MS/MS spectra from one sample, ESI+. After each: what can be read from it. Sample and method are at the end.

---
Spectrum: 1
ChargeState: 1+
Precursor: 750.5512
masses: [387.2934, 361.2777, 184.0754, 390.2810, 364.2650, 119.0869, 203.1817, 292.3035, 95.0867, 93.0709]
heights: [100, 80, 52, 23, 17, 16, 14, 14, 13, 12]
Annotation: Composition C43H77NO7P+; not identified further. Likely class: Glycerophospholipids. Confidence 1.00. It comes off at 3515 s.
Peak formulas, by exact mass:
  93.0709 = C7H9+
  95.0867 = C7H11+
  119.0869 = C9H11+
  184.0754 = C5H15NO4P+
  203.1817 = C15H23+
  292.3035 = C20H38N+
  361.2777 = C23H37O3+
  387.2934 = C25H39O3+

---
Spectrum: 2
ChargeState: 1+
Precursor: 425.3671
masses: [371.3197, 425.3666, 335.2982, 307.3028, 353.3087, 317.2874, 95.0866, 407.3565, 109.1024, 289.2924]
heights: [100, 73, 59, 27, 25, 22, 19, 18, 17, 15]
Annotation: Composition C26H49O4+; not identified further. Confidence 0.93. It comes off at 3527 s.
Peak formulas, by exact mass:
  95.0866 = C7H11+
  109.1024 = C8H13+
  289.2924 = C21H37+
  307.3028 = C21H39O+
  335.2982 = C22H39O2+ (loss of C4H10O2)
  353.3087 = C22H41O3+ (loss of C4H8O)
  371.3197 = C22H43O4+ (loss of C4H6)
  407.3565 = C26H47O3+ (loss of H2O)
  425.3666 = C26H49O4+ precursor

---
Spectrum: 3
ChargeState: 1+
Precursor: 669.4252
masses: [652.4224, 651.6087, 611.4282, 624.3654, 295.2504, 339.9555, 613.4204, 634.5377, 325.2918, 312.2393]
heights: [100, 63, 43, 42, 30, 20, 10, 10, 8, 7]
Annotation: No annotation. It comes off at 3550 s.

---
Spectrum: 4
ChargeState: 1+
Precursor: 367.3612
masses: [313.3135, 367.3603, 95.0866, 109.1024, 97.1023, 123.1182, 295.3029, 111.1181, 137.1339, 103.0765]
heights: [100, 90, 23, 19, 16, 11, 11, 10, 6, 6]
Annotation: Composition C24H47O2+; not identified further. Likely class: Fatty Acyls. Confidence 0.92. It comes off at 3583 s.
Peak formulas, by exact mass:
  95.0866 = C7H11+
  97.1023 = C7H13+
  103.0765 = C5H11O2+
  109.1024 = C8H13+
  111.1181 = C8H15+
  123.1182 = C9H15+
  137.1339 = C10H17+
  295.3029 = C20H39O+ (loss of C4H8O)
  313.3135 = C20H41O2+ (loss of C4H6)
  367.3603 = C24H47O2+ precursor

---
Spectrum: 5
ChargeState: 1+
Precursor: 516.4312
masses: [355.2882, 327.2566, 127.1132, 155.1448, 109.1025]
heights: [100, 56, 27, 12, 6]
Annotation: C29H58NO6+; most likely C29H54O6 as [M+NH4]+. No structure assigned. Likely class: Glycerolipids. Confidence 0.99. It comes off at 3588 s.
Peak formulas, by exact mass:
  109.1025 = C8H13+
  127.1132 = C8H15O+
  155.1448 = C10H19O+
  327.2566 = C19H35O4+
  355.2882 = C21H39O4+

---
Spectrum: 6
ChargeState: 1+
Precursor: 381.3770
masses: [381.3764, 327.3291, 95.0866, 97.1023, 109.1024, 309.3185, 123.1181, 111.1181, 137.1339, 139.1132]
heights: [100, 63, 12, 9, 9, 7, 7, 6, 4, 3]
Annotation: Composition C25H49O2+; not identified further. Likely class: Fatty Acyls. Confidence 0.93. It comes off at 3697 s.
Peak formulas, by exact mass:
  95.0866 = C7H11+
  97.1023 = C7H13+
  109.1024 = C8H13+
  111.1181 = C8H15+
  123.1181 = C9H15+
  137.1339 = C10H17+
  139.1132 = C9H15O+
  309.3185 = C21H41O+ (loss of C4H8O)
  327.3291 = C21H43O2+ (loss of C4H6)
  381.3764 = C25H49O2+ precursor
Candidates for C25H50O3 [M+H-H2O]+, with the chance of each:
  2-hydroxybutyl henicosanoate, CCCCCCCCCCCCCCCCCCCCC(=O)OCC(O)CC (0.09)
  something else (0.91)

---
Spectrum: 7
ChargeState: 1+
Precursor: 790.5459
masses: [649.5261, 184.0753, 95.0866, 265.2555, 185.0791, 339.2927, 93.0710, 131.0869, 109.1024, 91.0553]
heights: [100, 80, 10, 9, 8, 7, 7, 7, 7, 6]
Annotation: Composition C45H77NO8P+; not identified further. Likely class: Glycerophospholipids. Confidence 0.99. It comes off at 3744 s.
Peak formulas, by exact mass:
  91.0553 = C7H7+
  93.0710 = C7H9+
  95.0866 = C7H11+
  109.1024 = C8H13+
  131.0869 = C10H11+
  184.0753 = C5H15NO4P+
  265.2555 = C18H33O+
  339.2927 = C21H39O3+
  649.5261 = C43H69O4+

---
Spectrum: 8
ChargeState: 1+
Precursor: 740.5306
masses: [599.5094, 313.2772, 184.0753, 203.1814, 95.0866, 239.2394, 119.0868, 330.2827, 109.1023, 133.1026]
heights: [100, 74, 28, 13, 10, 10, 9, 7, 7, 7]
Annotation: Composition C41H75NO8P+; not identified further. Likely class: Glycerophospholipids. Confidence 1.00. It comes off at 3760 s.
Peak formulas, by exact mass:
  95.0866 = C7H11+
  109.1023 = C8H13+
  119.0868 = C9H11+
  133.1026 = C10H13+
  184.0753 = C5H15NO4P+
  203.1814 = C15H23+
  239.2394 = C16H31O+
  313.2772 = C19H37O3+
  330.2827 = C22H36NO+
  599.5094 = C39H67O4+

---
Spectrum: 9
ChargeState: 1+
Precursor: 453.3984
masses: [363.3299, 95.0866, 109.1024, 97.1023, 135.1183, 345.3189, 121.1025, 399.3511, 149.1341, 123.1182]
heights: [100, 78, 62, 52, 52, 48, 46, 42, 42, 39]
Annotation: Composition C28H53O4+; not identified further. Confidence 0.90. It comes off at 3777 s.
Peak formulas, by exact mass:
  95.0866 = C7H11+
  97.1023 = C7H13+
  109.1024 = C8H13+
  121.1025 = C9H13+
  123.1182 = C9H15+
  135.1183 = C10H15+
  149.1341 = C11H17+
  363.3299 = C24H43O2+ (loss of C4H10O2)
  399.3511 = C24H47O4+ (loss of C4H6)

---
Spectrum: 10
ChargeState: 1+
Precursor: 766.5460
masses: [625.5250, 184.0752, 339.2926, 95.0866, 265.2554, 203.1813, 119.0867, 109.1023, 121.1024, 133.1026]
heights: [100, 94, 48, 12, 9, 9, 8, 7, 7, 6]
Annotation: Composition C43H77NO8P+; not identified further. Likely class: Glycerophospholipids. Confidence 1.00. It comes off at 3790 s.
Peak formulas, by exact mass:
  95.0866 = C7H11+
  109.1023 = C8H13+
  119.0867 = C9H11+
  121.1024 = C9H13+
  133.1026 = C10H13+
  184.0752 = C5H15NO4P+
  203.1813 = C15H23+
  265.2554 = C18H33O+
  339.2926 = C21H39O3+
  625.5250 = C41H69O4+

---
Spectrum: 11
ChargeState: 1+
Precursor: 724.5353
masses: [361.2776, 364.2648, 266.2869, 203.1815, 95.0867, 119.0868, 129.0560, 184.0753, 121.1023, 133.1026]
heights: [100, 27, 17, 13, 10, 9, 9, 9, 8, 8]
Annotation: Composition C41H75NO7P+; not identified further. Likely class: Glycerophospholipids. Confidence 1.00. It comes off at 3820 s.
Peak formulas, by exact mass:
  95.0867 = C7H11+
  119.0868 = C9H11+
  121.1023 = C9H13+
  129.0560 = C6H9O3+
  133.1026 = C10H13+
  184.0753 = C5H15NO4P+
  203.1815 = C15H23+
  266.2869 = C18H36N+
  361.2776 = C23H37O3+

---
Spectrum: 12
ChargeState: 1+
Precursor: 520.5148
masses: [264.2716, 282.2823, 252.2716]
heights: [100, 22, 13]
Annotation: Head-group and chain ions give ceramide: Cer 18:1;O2/16:0, C34H67NO3, [M+H-H2O]+. Double-bond positions are not determined. It comes off at 3858 s.
Peak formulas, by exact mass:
  252.2716 = C17H34N+
  264.2716 = C18H34N+
  282.2823 = C18H36NO+

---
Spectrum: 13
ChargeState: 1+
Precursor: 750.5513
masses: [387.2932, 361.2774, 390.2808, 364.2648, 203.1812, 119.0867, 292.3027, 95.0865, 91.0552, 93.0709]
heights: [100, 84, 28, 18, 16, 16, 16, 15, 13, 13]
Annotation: Composition C43H77NO7P+; not identified further. Likely class: Glycerophospholipids. Confidence 1.00. It comes off at 3876 s.
Peak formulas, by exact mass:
  91.0552 = C7H7+
  93.0709 = C7H9+
  95.0865 = C7H11+
  119.0867 = C9H11+
  203.1812 = C15H23+
  292.3027 = C20H38N+
  361.2774 = C23H37O3+
  387.2932 = C25H39O3+

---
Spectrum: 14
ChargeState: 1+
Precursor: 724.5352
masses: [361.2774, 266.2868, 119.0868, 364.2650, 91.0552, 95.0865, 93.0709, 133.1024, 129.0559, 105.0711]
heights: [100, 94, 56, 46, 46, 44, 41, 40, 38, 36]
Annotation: Composition C41H75NO7P+; not identified further. Likely class: Glycerophospholipids. Confidence 1.00. It comes off at 3884 s.
Peak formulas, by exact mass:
  91.0552 = C7H7+
  93.0709 = C7H9+
  95.0865 = C7H11+
  105.0711 = C8H9+
  119.0868 = C9H11+
  129.0559 = C6H9O3+
  133.1024 = C10H13+
  266.2868 = C18H36N+
  361.2774 = C23H37O3+

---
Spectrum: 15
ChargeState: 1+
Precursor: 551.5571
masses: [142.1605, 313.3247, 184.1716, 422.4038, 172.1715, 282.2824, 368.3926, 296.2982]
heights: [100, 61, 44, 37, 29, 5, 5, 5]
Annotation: C35H71N2O2+; most likely C35H70N2O2 as [M+H]+. No structure assigned. Likely class: Fatty Acyls. Confidence 0.99. It comes off at 3895 s.
Peak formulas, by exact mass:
  142.1605 = C9H20N+
  172.1715 = C10H22NO+
  184.1716 = C11H22NO+
  282.2824 = C18H36NO+
  296.2982 = C19H38NO+
  313.3247 = C19H41N2O+
  368.3926 = C24H50NO+
  422.4038 = C27H52NO2+

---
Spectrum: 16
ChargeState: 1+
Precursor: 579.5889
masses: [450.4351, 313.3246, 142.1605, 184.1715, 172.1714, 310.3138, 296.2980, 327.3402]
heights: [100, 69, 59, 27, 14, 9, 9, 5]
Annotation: C37H75N2O2+; most likely C37H74N2O2 as [M+H]+. No structure assigned. Likely class: Fatty Acyls. Confidence 0.95. It comes off at 4012 s.
Peak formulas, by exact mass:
  142.1605 = C9H20N+
  172.1714 = C10H22NO+
  184.1715 = C11H22NO+
  296.2980 = C19H38NO+
  310.3138 = C20H40NO+
  313.3246 = C19H41N2O+
  327.3402 = C20H43N2O+
  450.4351 = C29H56NO2+

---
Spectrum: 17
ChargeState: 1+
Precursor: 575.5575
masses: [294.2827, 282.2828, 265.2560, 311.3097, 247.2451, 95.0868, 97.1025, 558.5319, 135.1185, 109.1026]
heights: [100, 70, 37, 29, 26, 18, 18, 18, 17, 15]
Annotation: C37H71N2O2+; most likely C37H70N2O2 as [M+H]+. No structure assigned. Confidence 0.97. It comes off at 4016 s.
Peak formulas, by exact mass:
  95.0868 = C7H11+
  97.1025 = C7H13+
  109.1026 = C8H13+
  135.1185 = C10H15+
  247.2451 = C18H31+
  265.2560 = C18H33O+
  282.2828 = C18H36NO+
  294.2827 = C19H36NO+
  311.3097 = C19H39N2O+
  558.5319 = C37H68NO2+ (loss of NH3)
Candidates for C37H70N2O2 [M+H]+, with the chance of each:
  N-[[[(E)-octadec-9-enoyl]amino]methyl]octadec-9-enamide, CCCCCCCCC=CCCCCCCCC(=O)NCNC(=O)CCCCCCCC=CCCCCCCCC (0.43)
  something else (0.57)

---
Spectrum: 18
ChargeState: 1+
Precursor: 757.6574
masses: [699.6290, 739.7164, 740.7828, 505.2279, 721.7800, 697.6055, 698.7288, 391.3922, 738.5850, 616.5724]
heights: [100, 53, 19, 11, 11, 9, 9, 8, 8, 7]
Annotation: Unknown. It comes off at 4252 s.

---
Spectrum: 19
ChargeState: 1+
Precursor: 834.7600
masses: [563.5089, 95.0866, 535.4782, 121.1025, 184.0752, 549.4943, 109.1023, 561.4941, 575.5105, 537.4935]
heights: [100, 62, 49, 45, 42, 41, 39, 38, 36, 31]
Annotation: Level 3: TG 49:2 | C52H96O6 | [M+NH4]+. Only the total of carbons and double bonds is known. It comes off at 4449 s.
Peak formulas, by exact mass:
  95.0866 = C7H11+
  109.1023 = C8H13+
  121.1025 = C9H13+
  535.4782 = C34H63O4+
  537.4935 = C34H65O4+
  549.4943 = C35H65O4+
  561.4941 = C36H65O4+
  563.5089 = C36H67O4+
  575.5105 = C37H67O4+

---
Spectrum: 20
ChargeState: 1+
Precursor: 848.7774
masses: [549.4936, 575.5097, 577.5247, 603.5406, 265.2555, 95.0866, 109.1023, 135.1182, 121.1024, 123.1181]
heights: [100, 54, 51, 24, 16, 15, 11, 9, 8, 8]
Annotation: triacylglycerol; TG 50:2; C53H98O6; [M+NH4]+. Only the total of carbons and double bonds is known. It comes off at 4450 s.
Peak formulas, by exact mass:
  95.0866 = C7H11+
  109.1023 = C8H13+
  121.1024 = C9H13+
  123.1181 = C9H15+
  135.1182 = C10H15+
  265.2555 = C18H33O+
  549.4936 = C35H65O4+
  575.5097 = C37H67O4+
  577.5247 = C37H69O4+
  603.5406 = C39H71O4+

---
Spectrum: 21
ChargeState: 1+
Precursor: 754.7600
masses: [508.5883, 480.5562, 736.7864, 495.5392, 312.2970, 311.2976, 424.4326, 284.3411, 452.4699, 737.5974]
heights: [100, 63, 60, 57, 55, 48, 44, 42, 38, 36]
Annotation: Unknown. It comes off at 4556 s.

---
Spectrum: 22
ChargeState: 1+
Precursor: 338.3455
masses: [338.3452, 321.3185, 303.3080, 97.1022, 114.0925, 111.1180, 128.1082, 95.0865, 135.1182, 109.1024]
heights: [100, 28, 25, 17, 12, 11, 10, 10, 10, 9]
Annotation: C22H44NO+; most likely C22H43NO as [M+H]+. No structure assigned. Likely class: Fatty Acyls. Confidence 0.98. It comes off at 4824 s.
Peak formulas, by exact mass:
  95.0865 = C7H11+
  97.1022 = C7H13+
  109.1024 = C8H13+
  111.1180 = C8H15+
  114.0925 = C6H12NO+
  128.1082 = C7H14NO+
  135.1182 = C10H15+
  303.3080 = C22H39+ (loss of H2O + NH3)
  321.3185 = C22H41O+ (loss of NH3)
  338.3452 = C22H44NO+ precursor

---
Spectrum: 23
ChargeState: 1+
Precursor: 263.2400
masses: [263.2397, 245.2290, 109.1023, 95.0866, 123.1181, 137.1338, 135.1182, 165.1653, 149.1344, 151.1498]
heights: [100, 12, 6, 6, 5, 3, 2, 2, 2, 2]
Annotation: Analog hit: FA 14:1 | [M+H-H2O]+ | delta +54.0470 | +C4H6. (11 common, 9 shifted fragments) Ion formula C18H31O+. The formula is firmer than the structure. It comes off at 4924 s.
Peak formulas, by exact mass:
  95.0866 = C7H11+
  109.1023 = C8H13+
  123.1181 = C9H15+
  135.1182 = C10H15+
  137.1338 = C10H17+
  149.1344 = C11H17+
  151.1498 = C11H19+
  165.1653 = C12H21+ (loss of C6H10O)
  245.2290 = C18H29+ (loss of H2O)
  263.2397 = C18H31O+ precursor

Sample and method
Species: Mus musculus
Acquired on: LTQ Orbitrap Velos
Preparation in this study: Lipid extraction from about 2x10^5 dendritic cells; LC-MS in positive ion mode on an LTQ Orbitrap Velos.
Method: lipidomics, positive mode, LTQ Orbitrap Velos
Treatment: West Nile virus wild type (WNV-NY)
Material: dendritic cells
Time: 12 h
Project: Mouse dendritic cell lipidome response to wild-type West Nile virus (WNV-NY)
